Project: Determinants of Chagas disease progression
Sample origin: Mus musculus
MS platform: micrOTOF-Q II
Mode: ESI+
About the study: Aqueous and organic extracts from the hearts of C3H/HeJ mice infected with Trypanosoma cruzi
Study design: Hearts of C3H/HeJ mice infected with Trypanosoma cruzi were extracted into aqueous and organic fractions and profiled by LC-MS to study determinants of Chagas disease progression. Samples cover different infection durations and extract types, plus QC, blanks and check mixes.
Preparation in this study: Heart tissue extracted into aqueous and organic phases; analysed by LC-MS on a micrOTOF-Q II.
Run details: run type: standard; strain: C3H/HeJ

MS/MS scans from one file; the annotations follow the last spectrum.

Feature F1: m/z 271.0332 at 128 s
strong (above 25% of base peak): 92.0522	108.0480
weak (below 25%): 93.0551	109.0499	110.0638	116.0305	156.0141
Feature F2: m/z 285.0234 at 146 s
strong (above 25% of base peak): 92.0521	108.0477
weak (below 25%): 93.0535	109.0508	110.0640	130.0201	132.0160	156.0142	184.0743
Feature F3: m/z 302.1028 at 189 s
strong (above 25% of base peak): 284.0951 [C16H14NO4+ (H2O lost)]
weak (below 25%): 200.1125	230.0951	240.0680 [C14H10NO3+ (C2H6O2 lost)]	285.1025	286.1050	302.1069
Feature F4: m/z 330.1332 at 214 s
strong (above 25% of base peak): 284.0929 [C16H14NO4+ (C2H6O lost)]	285.0954
weak (below 25%): 185.0915	228.0964	302.1007 [C16H16NO5+ (C2H4 lost)]	303.1044
Feature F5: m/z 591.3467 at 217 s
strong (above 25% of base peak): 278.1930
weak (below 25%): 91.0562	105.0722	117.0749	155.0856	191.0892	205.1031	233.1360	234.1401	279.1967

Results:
F1 (271.0332): [M+H]+ of sulfamethizole (C9H10N4O2S2); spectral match. Cc1nnc(NS(=O)(=O)c2ccc(N)cc2)s1 A positional isomer or stereoisomer could give the same spectrum. (Benzene and substituted derivatives)
F2 (285.0234): Level 2: Sulfachloropyridazine | C10H9ClN4O2S | [M+H]+ | S(=O)(=O)(Nc1ccc(Cl)nn1)c1ccc(N)cc1. (Benzene and substituted derivatives)
F3 (302.1028): Formula C16H15NO5 ([M+H]+), rings plus double bonds: 10. No structure assigned.
F4 (330.1332): Ion C18H20NO5+, likely [M+H]+ of C18H19NO5; structure open.
F5 (591.3467): No confident match or formula.
